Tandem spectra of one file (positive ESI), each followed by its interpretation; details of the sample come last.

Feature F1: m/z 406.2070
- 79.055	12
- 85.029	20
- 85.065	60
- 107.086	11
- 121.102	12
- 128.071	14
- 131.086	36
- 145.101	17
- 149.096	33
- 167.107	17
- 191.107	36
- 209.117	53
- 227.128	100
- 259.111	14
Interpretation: The ion is C18H32NO9+. Likely class: Fatty Acyls. Confidence 1.00. Energy setting: 27.5.

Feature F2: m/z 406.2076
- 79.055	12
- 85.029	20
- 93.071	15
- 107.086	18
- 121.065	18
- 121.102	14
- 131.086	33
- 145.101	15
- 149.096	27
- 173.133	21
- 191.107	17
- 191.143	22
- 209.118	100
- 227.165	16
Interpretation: Likely formula C18H28O9 ([M+NH4]+, ion C18H32NO9+). Likely class: Fatty Acyls. Confidence 0.91. Energy setting: 27.5.
Possible structures for C18H28O9 [M+NH4]+ (probability): 0.14 CC=CC(CC1C(=O)CCC1CC(=O)O)OC1OC(CO)C(O)C(O)C1O; 0.14 beta-Glucopyranosyl-11-hydroxyjasmonic acid, CC(C=CCC1C(=O)CCC1CC(=O)O)OC1OC(CO)C(O)C(O)C1O; 0.09 O=C(O)CC1CCC(=O)C1CCC=CCOC1OC(CO)C(O)C(O)C1O; 0.05 O=C(O)CC1CCC(=O)C1CC=CCCOC1C(CO)OC(O)C(O)C1O; 0.58 other

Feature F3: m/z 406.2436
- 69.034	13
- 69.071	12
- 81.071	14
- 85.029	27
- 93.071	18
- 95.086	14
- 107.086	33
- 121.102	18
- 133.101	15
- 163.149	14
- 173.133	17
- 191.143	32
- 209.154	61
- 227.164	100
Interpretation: Assigned ions: 227.164 C13H23O3+, 209.154 C13H21O2+. Likely formula C19H32O8 ([M+NH4]+, ion C19H36NO8+). Confidence 0.93. Energy setting: 27.5.

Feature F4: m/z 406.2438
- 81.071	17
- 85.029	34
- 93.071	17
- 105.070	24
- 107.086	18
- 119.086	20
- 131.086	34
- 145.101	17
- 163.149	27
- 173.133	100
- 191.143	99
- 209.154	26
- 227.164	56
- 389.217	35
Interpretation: Likely formula C19H32O8 ([M+NH4]+, ion C19H36NO8+). Likely class: Prenol lipids. Confidence 0.96. Energy setting: 27.5.

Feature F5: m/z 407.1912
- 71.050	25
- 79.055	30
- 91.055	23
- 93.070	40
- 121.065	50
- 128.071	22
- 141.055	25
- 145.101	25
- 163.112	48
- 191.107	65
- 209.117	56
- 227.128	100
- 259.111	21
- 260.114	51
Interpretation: Likely formula C18H30O10 ([M+H]+, ion C18H31O10+). Confidence 0.92. Energy setting: 27.5.

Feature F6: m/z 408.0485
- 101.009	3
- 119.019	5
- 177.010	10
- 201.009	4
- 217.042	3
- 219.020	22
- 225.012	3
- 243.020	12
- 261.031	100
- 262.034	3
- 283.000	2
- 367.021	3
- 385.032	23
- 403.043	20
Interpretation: No annotation. Energy setting: 27.5.

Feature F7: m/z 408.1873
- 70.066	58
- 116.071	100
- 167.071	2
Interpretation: Not annotated. Energy setting: 27.5.

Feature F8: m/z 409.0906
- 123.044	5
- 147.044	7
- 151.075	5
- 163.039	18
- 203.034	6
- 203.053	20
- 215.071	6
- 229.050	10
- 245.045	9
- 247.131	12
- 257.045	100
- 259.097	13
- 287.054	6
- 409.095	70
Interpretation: Unassigned. Energy setting: 27.5.

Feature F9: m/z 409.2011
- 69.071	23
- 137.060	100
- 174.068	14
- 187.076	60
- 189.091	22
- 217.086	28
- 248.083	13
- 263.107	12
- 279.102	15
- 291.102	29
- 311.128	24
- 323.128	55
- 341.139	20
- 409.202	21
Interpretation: Main product ions: 187.076 C12H11O2+, 137.060 C8H9O2+. The ion is C25H29O5+. Confidence 0.99. Energy setting: 27.5.

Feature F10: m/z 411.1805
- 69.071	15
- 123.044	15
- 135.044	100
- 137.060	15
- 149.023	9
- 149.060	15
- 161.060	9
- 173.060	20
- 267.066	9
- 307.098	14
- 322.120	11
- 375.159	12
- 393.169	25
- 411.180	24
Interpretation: Assigned ions: 173.060 C11H9O2+, 137.060 C8H9O2+, 135.044 C8H7O2+, 69.071 C5H9+. The ion is C24H27O6+. Likely class: Furanoid lignans. Confidence 1.00. Energy setting: 27.5.

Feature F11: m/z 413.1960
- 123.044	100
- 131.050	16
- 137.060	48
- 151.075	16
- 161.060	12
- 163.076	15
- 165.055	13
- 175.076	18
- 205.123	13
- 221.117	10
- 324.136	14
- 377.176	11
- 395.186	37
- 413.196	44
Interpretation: Fragments: 395.186 C24H27O5+, 175.076 C11H11O2+, 151.075 C9H11O2+, 137.060 C8H9O2+, 131.050 C9H7O+, 123.044 C7H7O2+. The ion is C24H29O6+. Likely class: Furanoid lignans. Confidence 1.00. Energy setting: 27.5.

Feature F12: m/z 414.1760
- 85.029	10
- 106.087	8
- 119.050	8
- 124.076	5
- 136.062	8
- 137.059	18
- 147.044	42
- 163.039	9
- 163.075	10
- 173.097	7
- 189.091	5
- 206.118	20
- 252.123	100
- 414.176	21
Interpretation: Fragment formulas: 252.123 C13H18NO4+, 206.118 C12H16NO2+, 147.044 C9H7O2+, 137.059 C8H9O2+. Likely formula C19H27NO9 ([M+H]+, ion C19H28NO9+). Confidence 0.91. Energy setting: 27.5.

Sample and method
Source given for the study: Zanthoxylum armatum
Mass spectrometer: Q Exactive
Dataset: Reference metabolome of Zanthoxylum armatum, several tissues, redundant spectra removed
